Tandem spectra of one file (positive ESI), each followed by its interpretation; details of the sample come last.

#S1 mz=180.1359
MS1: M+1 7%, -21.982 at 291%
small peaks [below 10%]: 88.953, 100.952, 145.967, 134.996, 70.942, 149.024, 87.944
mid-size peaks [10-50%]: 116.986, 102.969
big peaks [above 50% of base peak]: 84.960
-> No confident match or formula. tR 700 s. CE 32.

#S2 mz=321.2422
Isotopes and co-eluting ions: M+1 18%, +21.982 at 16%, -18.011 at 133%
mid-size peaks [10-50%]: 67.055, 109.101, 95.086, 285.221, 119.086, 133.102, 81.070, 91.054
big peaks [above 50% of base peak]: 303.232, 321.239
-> Not annotated. tR 713 s. CE 32.

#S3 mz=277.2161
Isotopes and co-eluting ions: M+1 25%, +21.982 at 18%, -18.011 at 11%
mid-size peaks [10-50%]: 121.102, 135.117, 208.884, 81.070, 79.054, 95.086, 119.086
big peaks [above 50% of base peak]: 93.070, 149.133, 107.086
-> No confident match or formula. tR 728 s. CE 32.

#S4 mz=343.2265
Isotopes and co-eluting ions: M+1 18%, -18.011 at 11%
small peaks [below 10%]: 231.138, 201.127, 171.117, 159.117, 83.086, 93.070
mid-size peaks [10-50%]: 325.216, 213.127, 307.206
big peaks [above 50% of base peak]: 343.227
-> Composition C22H31O3+; not identified further. Confidence 1.00. tR 695 s. CE 32.
Fragment ions: 83.086 C6H11+; 93.070 C7H9+; 159.117 C12H15+; 171.117 C13H15+; 201.127 C14H17O+; 213.127 C15H17O+; 231.138 C15H19O2+; 307.206 C22H27O+ (loss of 2 H2O); 325.216 C22H29O2+ (loss of H2O); 343.227 C22H31O3+ (precursor)

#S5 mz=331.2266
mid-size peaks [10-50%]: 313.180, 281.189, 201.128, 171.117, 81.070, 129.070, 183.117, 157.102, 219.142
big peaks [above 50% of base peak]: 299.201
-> Composition C21H31O3+; not identified further. Confidence 1.00. tR 710 s. CE 32.
Fragment ions: 81.070 C6H9+; 129.070 C10H9+; 157.102 C12H13+; 171.117 C13H15+; 183.117 C14H15+; 201.128 C14H17O+; 281.189 C20H25O+ (loss of CH6O2); 299.201 C20H27O2+ (loss of CH4O)

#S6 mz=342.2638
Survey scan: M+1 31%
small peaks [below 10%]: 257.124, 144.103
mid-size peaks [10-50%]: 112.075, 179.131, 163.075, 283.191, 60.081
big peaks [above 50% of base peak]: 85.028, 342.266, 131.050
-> [M+H]+ of CAR 12:1, C19H35NO4 (rule-based lipid annotation). The chain is known only by its carbons and double bonds. tR 722 s. CE 32.
Fragment ions: 60.081 C3H10N+; 85.028 C4H5O2+; 112.075 C6H10NO+; 131.050 C9H7O+; 144.103 C7H14NO2+; 163.075 C10H11O2+; 179.131 C11H17NO+•; 283.191 C16H27O4+ (loss of C3H9N); 342.266 C19H36NO4+ (precursor)

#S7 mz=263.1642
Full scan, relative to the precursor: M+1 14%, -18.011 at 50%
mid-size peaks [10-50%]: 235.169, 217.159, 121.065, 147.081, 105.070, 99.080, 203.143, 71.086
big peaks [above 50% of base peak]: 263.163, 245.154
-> Composition C16H23O3+; not identified further. Confidence 1.00. tR 699 s. CE 32.
Fragment ions: 71.086 C5H11+; 99.080 C6H11O+; 105.070 C8H9+; 121.065 C8H9O+; 147.081 C10H11O+; 203.143 C14H19O+ (loss of C2H4O2); 217.159 C15H21O+ (loss of CH2O2); 235.169 C15H23O2+ (loss of CO); 245.154 C16H21O2+ (loss of H2O); 263.163 C16H23O3+ (precursor)

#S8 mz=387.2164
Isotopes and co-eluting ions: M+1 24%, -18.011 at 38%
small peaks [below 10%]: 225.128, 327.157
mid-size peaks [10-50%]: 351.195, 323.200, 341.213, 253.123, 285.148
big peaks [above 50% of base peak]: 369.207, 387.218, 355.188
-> Composition C23H31O5+; not identified further. Confidence 0.90. tR 697 s. CE 32.
Fragment ions: 225.128 C16H17O+; 253.123 C17H17O2+; 285.148 C18H21O3+; 323.200 C22H27O2+ (loss of CH2O2 + H2O); 351.195 C23H27O3+ (loss of 2 H2O); 369.207 C23H29O4+ (loss of H2O); 387.218 C23H31O5+ (precursor)

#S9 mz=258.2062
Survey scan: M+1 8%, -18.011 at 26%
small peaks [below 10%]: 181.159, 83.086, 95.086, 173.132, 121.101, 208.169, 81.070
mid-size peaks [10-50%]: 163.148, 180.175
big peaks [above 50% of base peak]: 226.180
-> Ion C14H28NO3+, likely [M+H]+ of C14H27NO3; structure open. Class: Fatty Acyls. Confidence 0.98. tR 703 s. CE 32.
Chance of each structure for C14H27NO3 [M+H]+: COC(=O)CCCCCCCCCCCC(N)=O (in silico) 0.09; 14-amino-14-oxotetradecanoic acid, NC(=O)CCCCCCCCCCCCC(=O)O (in silico) 0.03; something else 0.88
Fragment ions: 81.070 C6H9+; 83.086 C6H11+; 95.086 C7H11+; 121.101 C9H13+; 163.148 C12H19+ (loss of C2H9NO3); 173.132 C13H17+ (loss of CH11NO3); 180.175 C12H22N+ (loss of C2H6O3); 181.159 C12H21O+ (loss of C2H7NO2); 208.169 C13H22NO+ (loss of CH6O2); 226.180 C13H24NO2+ (loss of CH4O)

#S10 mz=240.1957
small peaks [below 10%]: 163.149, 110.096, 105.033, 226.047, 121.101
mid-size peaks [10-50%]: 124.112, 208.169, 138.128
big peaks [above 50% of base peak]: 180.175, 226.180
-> Composition C14H26NO2+; not identified further. Confidence 0.99. tR 704 s. CE 32.
Fragment ions: 105.033 C7H5O+; 110.096 C7H12N+; 121.101 C9H13+; 124.112 C8H14N+; 138.128 C9H16N+; 163.149 C12H19+ (loss of C2H7NO2); 180.175 C12H22N+ (loss of C2H4O2); 208.169 C13H22NO+ (loss of CH4O); 226.180 C13H24NO2+ (loss of CH2)

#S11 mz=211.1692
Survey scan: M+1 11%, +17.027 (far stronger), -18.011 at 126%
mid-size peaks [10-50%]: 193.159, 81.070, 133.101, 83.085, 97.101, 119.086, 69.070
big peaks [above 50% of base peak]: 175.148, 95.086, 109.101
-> Composition C13H23O2+; not identified further. Confidence 1.00. tR 713 s. CE 32.
Fragment ions: 69.070 C5H9+; 81.070 C6H9+; 83.085 C6H11+; 95.086 C7H11+; 97.101 C7H13+; 109.101 C8H13+; 133.101 C10H13+ (loss of C3H10O2); 175.148 C13H19+ (loss of 2 H2O); 193.159 C13H21O+ (loss of H2O)

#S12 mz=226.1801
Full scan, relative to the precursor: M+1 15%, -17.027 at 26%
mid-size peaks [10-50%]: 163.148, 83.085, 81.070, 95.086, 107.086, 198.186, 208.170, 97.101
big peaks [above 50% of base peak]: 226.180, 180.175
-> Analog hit: FA 13:1;O2 | [M+H-H2O]+ | delta -0.9840 | +HN -O. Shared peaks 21, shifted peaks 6. Ion formula C13H24NO2+. The formula is firmer than the structure. Co-elutes with S9, which gives this ion as a fragment: possibly formed in the source. tR 702 s. CE 32.
Fragment ions: 81.070 C6H9+; 83.085 C6H11+; 95.086 C7H11+; 97.101 C7H13+; 107.086 C8H11+; 163.148 C12H19+ (loss of CH5NO2); 180.175 C12H22N+ (loss of CH2O2); 226.180 C13H24NO2+ (precursor)

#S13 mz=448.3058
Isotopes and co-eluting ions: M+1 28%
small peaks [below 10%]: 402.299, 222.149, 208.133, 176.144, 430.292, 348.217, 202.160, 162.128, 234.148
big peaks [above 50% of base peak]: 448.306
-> Composition C26H42NO5+; not identified further. Confidence 0.97. tR 720 s. CE 32.
Fragment ions: 162.128 C11H16N+; 176.144 C12H18N+; 202.160 C14H20N+; 208.133 C12H18NO2+; 222.149 C13H20NO2+; 234.148 C14H20NO2+; 348.217 C20H30NO4+; 402.299 C25H40NO3+ (loss of CH2O2); 448.306 C26H42NO5+ (precursor)

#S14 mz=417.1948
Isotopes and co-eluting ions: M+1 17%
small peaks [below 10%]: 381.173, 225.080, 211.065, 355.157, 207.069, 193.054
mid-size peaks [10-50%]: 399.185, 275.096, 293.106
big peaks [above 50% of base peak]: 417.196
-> No confident match or formula. tR 702 s. CE 32.

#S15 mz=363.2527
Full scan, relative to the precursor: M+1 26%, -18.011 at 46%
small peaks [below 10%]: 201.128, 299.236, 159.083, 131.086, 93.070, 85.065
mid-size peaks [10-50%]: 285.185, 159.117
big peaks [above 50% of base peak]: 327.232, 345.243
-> Composition C22H35O4+; not identified further. Confidence 1.00. tR 714 s. CE 32.
Fragment ions: 85.065 C5H9O+; 93.070 C7H9+; 131.086 C10H11+; 159.117 C12H15+; 201.128 C14H17O+; 285.185 C19H25O2+ (loss of C3H10O2); 299.236 C21H31O+ (loss of CH2O2 + H2O); 327.232 C22H31O2+ (loss of 2 H2O); 345.243 C22H33O3+ (loss of H2O)

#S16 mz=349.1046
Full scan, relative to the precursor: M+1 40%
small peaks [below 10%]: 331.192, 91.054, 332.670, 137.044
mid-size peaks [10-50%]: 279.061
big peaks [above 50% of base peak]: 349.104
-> Unassigned. tR 727 s. CE 32.

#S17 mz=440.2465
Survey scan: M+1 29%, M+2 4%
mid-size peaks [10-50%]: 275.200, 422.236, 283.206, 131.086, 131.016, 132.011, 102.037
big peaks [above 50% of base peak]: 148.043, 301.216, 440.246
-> Composition C23H38NO5S+; not identified further. Confidence 0.99. tR 710 s. CE 32.
Fragment ions: 102.037 C4H8NS+; 131.016 C5H7O2S+; 131.086 C10H11+; 132.011 C4H6NO2S+; 148.043 C5H10NO2S+; 275.200 C18H27O2+; 283.206 C20H27O+; 301.216 C20H29O2+; 422.236 C23H36NO4S+ (loss of H2O); 440.246 C23H38NO5S+ (precursor)

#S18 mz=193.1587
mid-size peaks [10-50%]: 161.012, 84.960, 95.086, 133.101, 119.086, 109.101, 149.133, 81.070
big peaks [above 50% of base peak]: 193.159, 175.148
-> Composition C13H21O+; not identified further. May be an in-source fragment. Confidence 0.94. tR 713 s. CE 32.
Fragment ions: 81.070 C6H9+; 95.086 C7H11+ (loss of C6H10O); 109.101 C8H13+ (loss of C5H8O); 119.086 C9H11+ (loss of C4H10O); 133.101 C10H13+ (loss of C3H8O); 149.133 C11H17+ (loss of C2H4O); 175.148 C13H19+ (loss of H2O); 193.159 C13H21O+ (precursor)

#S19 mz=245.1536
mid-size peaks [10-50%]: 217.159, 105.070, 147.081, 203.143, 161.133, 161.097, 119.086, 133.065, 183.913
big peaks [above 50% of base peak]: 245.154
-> Composition C16H21O2+; not identified further. Confidence 0.99. tR 699 s. CE 32.
Fragment ions: 105.070 C8H9+; 119.086 C9H11+; 133.065 C9H9O+; 147.081 C10H11O+ (loss of C6H10O); 161.097 C11H13O+ (loss of C5H8O); 161.133 C12H17+ (loss of C4H4O2); 203.143 C14H19O+ (loss of C2H2O); 217.159 C15H21O+ (loss of CO); 245.154 C16H21O2+ (precursor)

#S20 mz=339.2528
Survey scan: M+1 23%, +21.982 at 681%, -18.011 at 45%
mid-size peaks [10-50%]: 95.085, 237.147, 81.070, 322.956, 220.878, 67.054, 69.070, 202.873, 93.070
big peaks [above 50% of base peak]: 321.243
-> Ion C20H35O4+, likely [M+H]+ of C20H34O4; structure open. Confidence 0.94. tR 704 s. CE 32.
Fragment ions: 67.054 C5H7+; 69.070 C5H9+; 81.070 C6H9+; 93.070 C7H9+; 95.085 C7H11+; 321.243 C20H33O3+ (loss of H2O)

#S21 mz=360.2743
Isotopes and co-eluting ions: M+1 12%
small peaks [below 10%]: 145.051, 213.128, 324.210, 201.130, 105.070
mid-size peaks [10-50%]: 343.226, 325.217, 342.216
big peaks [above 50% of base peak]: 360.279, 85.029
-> Lipid: CAR 12:0;O (C19H37NO5, [M+H]+). tR 696 s. CE 32.
Fragment ions: 85.029 C4H5O2+; 105.070 C8H9+; 360.279 C19H38NO5+ (precursor)

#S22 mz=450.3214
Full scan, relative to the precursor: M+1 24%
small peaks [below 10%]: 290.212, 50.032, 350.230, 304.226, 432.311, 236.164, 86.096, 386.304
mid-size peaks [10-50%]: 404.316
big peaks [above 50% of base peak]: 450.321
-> Composition C26H44NO5+; not identified further. Confidence 0.98. tR 719 s. CE 32.
Fragment ions: 86.096 C5H12N+; 236.164 C14H22NO2+; 290.212 C18H28NO2+; 404.316 C25H42NO3+ (loss of CH2O2); 432.311 C26H42NO4+ (loss of H2O); 450.321 C26H44NO5+ (precursor)

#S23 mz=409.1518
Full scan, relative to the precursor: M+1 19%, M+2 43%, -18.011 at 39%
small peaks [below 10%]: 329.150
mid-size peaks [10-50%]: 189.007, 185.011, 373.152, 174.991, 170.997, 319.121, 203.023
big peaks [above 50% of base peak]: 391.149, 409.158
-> Unknown. tR 710 s. CE 32.

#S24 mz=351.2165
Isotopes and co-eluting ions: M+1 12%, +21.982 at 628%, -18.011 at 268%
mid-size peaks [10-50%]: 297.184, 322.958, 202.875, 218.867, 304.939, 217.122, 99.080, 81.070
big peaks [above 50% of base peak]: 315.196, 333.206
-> Unknown. tR 697 s. CE 32.

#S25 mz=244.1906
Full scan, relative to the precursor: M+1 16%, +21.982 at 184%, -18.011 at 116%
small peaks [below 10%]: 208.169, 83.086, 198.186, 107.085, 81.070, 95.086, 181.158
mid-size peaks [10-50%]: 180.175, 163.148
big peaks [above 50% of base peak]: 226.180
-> Ion C13H26NO3+, likely [M+H]+ of C13H25NO3; structure open. Confidence 0.99. tR 702 s. CE 32.
Chance of each structure for C13H25NO3 [M+H]+: 13-amino-13-oxotridecanoic acid, NC(=O)CCCCCCCCCCCC(=O)O (in silico) 0.21; something else 0.79
Fragment ions: 81.070 C6H9+; 83.086 C6H11+; 95.086 C7H11+; 107.085 C8H11+; 163.148 C12H19+ (loss of CH7NO3); 180.175 C12H22N+ (loss of CH2O2 + H2O); 181.158 C12H21O+ (loss of CH5NO2); 198.186 C12H24NO+ (loss of CH2O2); 208.169 C13H22NO+ (loss of 2 H2O); 226.180 C13H24NO2+ (loss of H2O)

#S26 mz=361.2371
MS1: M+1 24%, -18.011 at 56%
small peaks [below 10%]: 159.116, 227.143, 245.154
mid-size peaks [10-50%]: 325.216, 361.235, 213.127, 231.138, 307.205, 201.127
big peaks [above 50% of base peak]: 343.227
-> Composition C22H33O4+; not identified further. Confidence 1.00. tR 695 s. CE 32.
Fragment ions: 201.127 C14H17O+; 213.127 C15H17O+; 227.143 C16H19O+; 231.138 C15H19O2+; 245.154 C16H21O2+; 307.205 C22H27O+ (loss of 3 H2O); 325.216 C22H29O2+ (loss of 2 H2O); 343.227 C22H31O3+ (loss of H2O); 361.235 C22H33O4+ (precursor)

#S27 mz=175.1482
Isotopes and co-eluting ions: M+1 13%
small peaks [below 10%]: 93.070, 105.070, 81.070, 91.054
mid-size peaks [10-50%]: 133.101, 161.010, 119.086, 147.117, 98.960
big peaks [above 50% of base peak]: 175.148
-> Composition C13H19+; not identified further. Confidence 0.99. tR 714 s. CE 32.
Fragment ions: 81.070 C6H9+ (loss of C7H10); 91.054 C7H7+ (loss of C6H12); 93.070 C7H9+ (loss of C6H10); 105.070 C8H9+ (loss of C5H10); 119.086 C9H11+ (loss of C4H8); 133.101 C10H13+ (loss of C3H6); 147.117 C11H15+ (loss of C2H4); 175.148 C13H19+ (precursor)

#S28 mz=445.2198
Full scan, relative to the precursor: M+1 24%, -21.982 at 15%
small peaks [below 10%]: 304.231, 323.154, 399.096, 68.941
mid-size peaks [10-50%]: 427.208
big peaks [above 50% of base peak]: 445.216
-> Unassigned. tR 712 s. CE 32.

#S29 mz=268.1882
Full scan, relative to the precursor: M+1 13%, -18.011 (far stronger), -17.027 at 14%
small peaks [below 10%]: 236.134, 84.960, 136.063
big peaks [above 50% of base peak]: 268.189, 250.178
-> Not annotated. tR 711 s. CE 32.

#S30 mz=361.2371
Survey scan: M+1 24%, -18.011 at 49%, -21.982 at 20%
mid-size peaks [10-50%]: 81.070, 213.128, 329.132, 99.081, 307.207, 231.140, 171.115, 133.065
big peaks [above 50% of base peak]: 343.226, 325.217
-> No annotation. tR 705 s. CE 32.

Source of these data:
Source: Homo sapiens
MS platform: Thermo Q Exactive HF-X Orbitrap
Sample metadata: clinical group: normal semen quality; material: seminal plasma; birth outcome: Not-live birth; seminal quality: NSQ; chromatography: Reversed phase; Acquity UPLC HSS T3 C18 (100 x 2.1mm, 1.8um)
Title: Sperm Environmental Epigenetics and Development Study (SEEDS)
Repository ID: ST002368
